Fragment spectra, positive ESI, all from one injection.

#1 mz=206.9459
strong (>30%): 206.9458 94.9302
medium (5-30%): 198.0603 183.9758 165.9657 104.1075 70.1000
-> Unknown. Collision energy 27.5.

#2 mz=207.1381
strong (>30%): 207.1380 [precursor] 123.1171 [C9H15+] 85.0291 [C4H5O2+]
medium (5-30%): 192.0418 189.1274 [C13H17O+] 175.0390 151.0753 [C9H11O2+] 149.0962 [C10H13O+] 147.1168 [C11H15+] 147.0441 125.0599 [C7H9O2+] 121.1015 [C9H13+] 119.0859 [C9H11+] 119.0494 [C8H7O+] 109.1016 [C8H13+] 107.0860 [C8H11+] 105.0704 [C8H9+] 91.0548 [C7H7+] 81.0706 [C6H9+]
weak (<5%): 171.1171 165.1275 161.1327 156.0936 147.0807 [C10H11O+] 145.1012 [C11H13+] 131.0858 123.0810 109.0651 95.0861 [C7H11+] 93.0704 [C7H9+] 79.0549 67.0550 [C5H7+]
-> The ion is C13H19O2+. (p = 0.99). Collision energy 27.5.

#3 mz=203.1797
strong (>30%): 203.1796 [precursor] 147.1169 [C11H15+] 133.1015 [C10H13+] 119.0859 [C9H11+] 109.1016 [C8H13+] 105.0703 [C8H9+] 95.0861 [C7H11+] 81.0706 [C6H9+]
medium (5-30%): 179.9781 175.1478 [C13H19+] 161.1328 [C12H17+] 135.1168 [C10H15+] 123.1171 [C9H15+] 121.1014 [C9H13+] 120.9790 120.9652 107.0860 [C8H11+] 102.9686 100.0250 93.0704 [C7H9+] 91.0549 [C7H7+] 83.0863 [C6H11+] 79.0549 [C6H7+] 69.0707 [C5H9+] 67.0550 [C5H7+] 55.0550 [C4H7+]
weak (<5%): 197.9909 156.9622 145.1012 [C11H13+] 135.9885 131.0862 [C10H11+] 121.9666 118.0353 117.0703 [C9H9+] 82.0141 58.0655
-> The ion is C15H23+. (p = 1.00). Collision energy 27.5.

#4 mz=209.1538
strong (>30%): 209.1539 [precursor] 151.1119 [C10H15O+] 149.0963 [C10H13O+] 125.0964 [C8H13O+] 107.0859 [C8H11+]
medium (5-30%): 191.1432 [C13H19O+] 177.0553 173.1326 [C13H17+] 163.1485 [C12H19+] 153.0912 [C9H13O2+] 149.1328 [C11H17+] 149.0600 135.0808 [C9H11O+] 133.1014 [C10H13+] 125.0599 [C7H9O2+] 121.1015 [C9H13+] 121.0651 [C8H9O+] 109.1015 [C8H13+] 109.0654 [C7H9O+] 106.0418 [C7H6O+•] 105.0703 [C8H9+] 99.0810 [C6H11O+] 97.1019 [C7H13+] 97.0652 [C6H9O+] 95.0861 [C7H11+] 95.0498 [C6H7O+] 93.0705 [C7H9+] 93.0341 [C6H5O+] 91.0548 [C7H7+] 83.0499 [C5H7O+] 81.0705 [C6H9+] 79.0550 [C6H7+] 69.0707 [C5H9+] 69.0343 [C4H5O+] 67.0551 [C5H7+] 55.0551 [C4H7+]
-> The ion is C13H21O2+. (p = 1.00). Collision energy 27.5.

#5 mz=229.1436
strong (>30%): 229.1433 [precursor] 109.1016 [C8H13+] 67.0551 [C5H7+]
medium (5-30%): 173.1174 [C9H17O3+] 155.1066 [C9H15O2+] 119.0858 [C9H11+] 95.0861 [C7H11+] 91.0549 [C7H7+] 83.0861 [C6H11+] 81.0705 [C6H9+] 59.0500 [C3H7O+] 57.0344 [C3H5O+] 55.0551 [C4H7+]
weak (<5%): 137.0961 111.0807 103.0395 93.0706 85.0655 71.0499 69.0707
-> Likely formula C12H20O4 ([M+H]+, ion C12H21O4+). (p = 0.96). Collision energy 27.5.

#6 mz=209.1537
strong (>30%): 209.1534 [precursor] 165.1275 [C11H17O+]
medium (5-30%): 191.1430 [C13H19O+] 177.0547 151.1121 [C10H15O+] 149.1323 [C11H17+] 149.0960 [C10H13O+] 149.0598 135.0807 [C9H11O+] 123.1170 [C9H15+] 123.0807 [C8H11O+] 121.1014 [C9H13+] 121.0650 [C8H9O+] 119.0859 [C9H11+] 109.0651 [C7H9O+] 107.0859 [C8H11+] 106.0417 [C7H6O+•] 105.0702 [C8H9+] 95.0860 [C7H11+] 95.0497 [C6H7O+] 93.0705 [C7H9+] 91.0548 [C7H7+] 81.0706 [C6H9+] 81.0342 [C5H5O+] 79.0549 [C6H7+] 69.0343 [C4H5O+] 67.0550 [C5H7+]
weak (<5%): 181.0858 153.0912 [C9H13O2+] 147.1167 137.0963 125.0601 97.0654 93.0340 [C6H5O+] 83.0499 69.0706 [C5H9+]
-> The ion is C13H21O2+. (p = 1.00). Collision energy 27.5.

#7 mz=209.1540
strong (>30%): 209.1539 [precursor] 177.0549 167.1433 [C11H19O+] 151.1119 [C10H15O+] 149.0600 121.1016 [C9H13+] 121.0651 [C8H9O+] 109.0653 [C7H9O+] 107.0861 [C8H11+] 106.0417 [C7H6O+•] 95.0498 [C6H7O+] 93.0705 [C7H9+] 91.0549 [C7H7+] 83.0863 [C6H11+] 83.0499 [C5H7O+] 55.0552 [C4H7+]
medium (5-30%): 194.0574 191.1432 [C13H19O+] 181.0863 153.0912 [C9H13O2+] 149.1323 [C11H17+] 148.0520 133.1014 [C10H13+] 125.0965 [C8H13O+] 125.0601 [C7H9O2+] 123.1173 [C9H15+] 111.0807 [C7H11O+] 109.1015 [C8H13+] 103.0549 [C8H7+] 97.0654 [C6H9O+] 95.0860 [C7H11+] 93.0342 [C6H5O+] 81.0707 [C6H9+] 79.0551 [C6H7+] 67.0550 [C5H7+] 55.0188 [C3H3O+]
-> The ion is C13H21O2+. (p = 1.00). Collision energy 27.5.

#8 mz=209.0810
strong (>30%): 177.0547 [C10H9O3+] 149.0598 [C9H9O2+] 121.0651 [C8H9O+] 106.0417 [C7H6O+•] 91.0548 [C7H7+]
medium (5-30%): 209.0802 [precursor] 192.1378 181.0859 [C10H13O3+] 153.0911 [C9H13O2+] 148.0520 137.0599 [C8H9O2+] 134.0364 [C8H6O2+•] 133.1012 125.0598 [C7H9O2+] 103.0548 [C8H7+] 97.0653 [C6H9O+] 95.0497 [C6H7O+] 93.0704 [C7H9+] 93.0341 [C6H5O+] 89.0391 [C7H5+] 85.0292 [C4H5O2+] 79.0549 [C6H7+] 78.0470 [C6H6+•] 75.0447 [C3H7O2+] 65.0395 [C5H5+] 55.0186 [C3H3O+]
weak (<5%): 153.0549 [C8H9O3+] 139.0755 [C8H11O2+] 131.0494 [C9H7O+] 123.0441 [C7H7O2+] 117.0339 [C8H5O+] 109.0650 [C7H9O+] 107.0496 [C7H7O+] 105.0451 69.9398 67.0549 [C5H7+]
-> The ion is C11H13O4+. (p = 1.00). Collision energy 27.5.

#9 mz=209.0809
strong (>30%): 177.0547 [C10H9O3+] 149.0598 [C9H9O2+] 121.0651 [C8H9O+] 106.0417 [C7H6O+•] 95.0861 [C7H11+] 95.0497 [C6H7O+] 93.0704 [C7H9+] 91.0548 [C7H7+]
medium (5-30%): 209.0803 [precursor] 181.0861 [C10H13O3+] 165.1276 163.1120 153.0910 [C9H13O2+] 148.0519 [C9H8O2+•] 145.1011 145.0285 [C9H5O2+] 137.0598 [C8H9O2+] 135.1171 134.0364 [C8H6O2+•] 131.0490 [C9H7O+] 125.0599 [C7H9O2+] 121.1013 [C9H13+] 107.0858 [C8H11+] 107.0495 [C7H7O+] 103.0547 [C8H7+] 97.0653 [C6H9O+] 93.0340 [C6H5O+] 85.0291 [C4H5O2+] 81.0705 [C6H9+] 79.0549 [C6H7+] 78.0470 [C6H6+•] 75.0449 [C3H7O2+] 67.0551 [C5H7+] 65.0394 [C5H5+] 55.0551 [C4H7+] 55.0187 [C3H3O+]
-> The ion is C11H13O4+. (p = 1.00). Collision energy 27.5.

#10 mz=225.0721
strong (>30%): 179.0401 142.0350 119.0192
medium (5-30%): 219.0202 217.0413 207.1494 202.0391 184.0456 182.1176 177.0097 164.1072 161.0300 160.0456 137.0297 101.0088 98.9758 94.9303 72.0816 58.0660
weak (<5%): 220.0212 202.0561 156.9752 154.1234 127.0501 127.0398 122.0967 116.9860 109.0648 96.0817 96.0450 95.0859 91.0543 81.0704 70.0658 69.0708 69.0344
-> Unknown. Collision energy 27.5.

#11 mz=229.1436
strong (>30%): 229.1436 [precursor] 109.1016 [C8H13+] 67.0551 [C5H7+]
medium (5-30%): 173.1174 [C9H17O3+] 155.1066 [C9H15O2+] 119.0858 [C9H11+] 91.0548 [C7H7+] 83.0862 [C6H11+] 81.0706 [C6H9+] 60.0817 57.0344 [C3H5O+] 55.0552 [C4H7+]
weak (<5%): 137.0962 [C9H13O+] 111.0809 95.0861 [C7H11+] 93.0706 85.0654 71.0499 69.0707 59.0500 [C3H7O+] 57.0708 [C4H9+]
-> Likely formula C12H20O4 ([M+H]+, ion C12H21O4+). (p = 0.95). Collision energy 27.5.

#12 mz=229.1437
strong (>30%): 127.1119 [C8H15O+] 109.1015 [C8H13+]
medium (5-30%): 197.1172 [C11H17O3+] 179.1066 [C11H15O2+] 173.1174 [C9H17O3+] 161.0961 [C11H13O+] 155.1065 [C9H15O2+] 137.0961 [C9H13O+] 133.1013 [C10H13+] 123.1171 [C9H15+] 95.0860 [C7H11+] 95.0497 [C6H7O+] 69.0707 [C5H9+] 67.0550 [C5H7+]
weak (<5%): 211.1325 151.1117 121.0650 119.0859 [C9H11+] 93.0703 81.0706 71.0500
-> Likely formula C12H20O4 ([M+H]+, ion C12H21O4+). (p = 0.99). Collision energy 27.5.

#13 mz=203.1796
strong (>30%): 203.1795 [precursor] 147.1168 [C11H15+] 133.1012 [C10H13+] 119.0858 [C9H11+] 109.1015 [C8H13+] 105.0703 [C8H9+] 95.0861 [C7H11+] 81.0705 [C6H9+] 67.0551 [C5H7+]
medium (5-30%): 175.1482 [C13H19+] 161.1327 [C12H17+] 145.1014 [C11H13+] 135.1169 [C10H15+] 123.1170 [C9H15+] 121.1014 [C9H13+] 107.0859 [C8H11+] 93.0704 [C7H9+] 91.0548 [C7H7+] 83.0861 [C6H11+] 79.0548 [C6H7+] 69.0707 [C5H9+] 55.0551 [C4H7+]
weak (<5%): 179.9782 160.1249 159.1168 157.0491 133.0497 131.0855 120.9786 120.9655 117.0704 102.9687 97.1016 57.0706
-> The ion is C15H23+. (p = 1.00). Collision energy 27.5.

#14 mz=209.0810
strong (>30%): 177.0548 [C10H9O3+] 149.0598 [C9H9O2+] 121.0651 [C8H9O+] 106.0418 [C7H6O+•] 93.0341 [C6H5O+] 91.0548 [C7H7+]
medium (5-30%): 209.0809 [precursor] 181.0859 [C10H13O3+] 163.0756 [C10H11O2+] 153.0911 [C9H13O2+] 153.0551 [C8H9O3+] 148.0520 139.0756 [C8H11O2+] 137.0962 [C9H13O+] 137.0598 [C8H9O2+] 134.0364 [C8H6O2+•] 133.1014 125.0599 [C7H9O2+] 109.0653 [C7H9O+] 107.0496 [C7H7O+] 105.0451 103.0546 [C8H7+] 97.0654 [C6H9O+] 95.0497 [C6H7O+] 93.0704 [C7H9+] 89.0394 [C7H5+] 85.0291 [C4H5O2+] 81.0705 [C6H9+] 79.0550 [C6H7+] 78.0471 [C6H6+•] 75.0449 [C3H7O2+] 67.0550 [C5H7+] 65.0395 [C5H5+] 55.0187 [C3H3O+]
weak (<5%): 191.0701 [C11H11O3+] 121.1012 [C9H13+]
-> The ion is C11H13O4+. (p = 1.00). Collision energy 27.5.

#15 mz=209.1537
strong (>30%): 209.1538 [precursor] 153.0912 [C9H13O2+] 149.0599 109.0653 [C7H9O+] 95.0498 [C6H7O+] 83.0499 [C5H7O+] 55.0551 [C4H7+]
medium (5-30%): 191.1434 [C13H19O+] 177.0551 173.1327 [C13H17+] 167.1430 [C11H19O+] 151.1118 [C10H15O+] 149.1328 [C11H17+] 139.0755 [C8H11O2+] 135.0807 [C9H11O+] 133.1013 [C10H13+] 125.0964 [C8H13O+] 123.0808 [C8H11O+] 121.1014 [C9H13+] 121.0652 [C8H9O+] 111.0806 [C7H11O+] 109.1018 [C8H13+] 107.0861 [C8H11+] 106.0419 [C7H6O+•] 105.0705 [C8H9+] 99.0446 [C5H7O2+] 97.0654 [C6H9O+] 95.0861 [C7H11+] 93.0704 [C7H9+] 91.0548 [C7H7+] 83.0863 [C6H11+] 81.0707 [C6H9+] 79.0549 [C6H7+] 71.0500 [C4H7O+] 69.0707 [C5H9+] 67.0551 [C5H7+]
-> The ion is C13H21O2+. (p = 1.00). Collision energy 27.5.

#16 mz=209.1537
strong (>30%): 109.0652 [C7H9O+]
medium (5-30%): 209.1533 [precursor] 191.1430 [C13H19O+] 173.1324 [C13H17+] 153.0910 [C9H13O2+] 149.0597 135.0805 [C9H11O+] 131.0856 [C10H11+] 123.0806 [C8H11O+] 121.0650 [C8H9O+] 109.1015 [C8H13+] 107.0860 [C8H11+] 95.0497 [C6H7O+] 93.0705 [C7H9+] 91.0547 [C7H7+] 81.0705 [C6H9+] 57.0708 [C4H9+]
weak (<5%): 177.0547 151.1122 149.1322 149.0959 133.1012 [C10H13+] 121.1015 [C9H13+] 106.0416 105.0702 [C8H9+] 99.0444 97.0654 95.0862 [C7H11+] 93.0340 79.0549 [C6H7+] 71.0499 [C4H7O+] 67.0551
-> The ion is C13H21O2+. (p = 1.00). Collision energy 27.5.

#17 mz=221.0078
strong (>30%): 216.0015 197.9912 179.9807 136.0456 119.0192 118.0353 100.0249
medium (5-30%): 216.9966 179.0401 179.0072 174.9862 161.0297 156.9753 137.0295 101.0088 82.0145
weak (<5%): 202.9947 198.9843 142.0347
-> Unassigned. Collision energy 27.5.

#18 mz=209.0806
strong (>30%): 177.0546 [C10H9O3+] 149.0598 [C9H9O2+] 121.0651 [C8H9O+] 106.0418 [C7H6O+•] 91.0548 [C7H7+]
medium (5-30%): 209.0802 [precursor] 181.0856 [C10H13O3+] 153.0906 [C9H13O2+] 153.0547 [C8H9O3+] 151.0752 [C9H11O2+] 149.0965 148.0530 137.0603 [C8H9O2+] 134.0364 [C8H6O2+•] 131.0491 [C9H7O+] 125.0602 [C7H9O2+] 121.1016 [C9H13+] 109.0653 [C7H9O+] 107.0863 [C8H11+] 107.0498 [C7H7O+] 105.0452 103.0548 [C8H7+] 97.0652 [C6H9O+] 95.0861 [C7H11+] 95.0497 [C6H7O+] 93.0706 [C7H9+] 93.0341 [C6H5O+] 85.0293 [C4H5O2+] 83.0499 [C5H7O+] 81.0707 [C6H9+] 79.0551 [C6H7+] 78.0472 [C6H6+•] 75.0447 [C3H7O2+] 67.0551 [C5H7+] 65.0394 [C5H5+] 55.0188 [C3H3O+]
-> The ion is C11H13O4+. (p = 1.00). Collision energy 27.5.

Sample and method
Study organism: Sagittaria trifolia
MS platform: Q Exactive
Dataset: Reference metabolome of Sagittaria trifolia, several tissues, redundant spectra removed
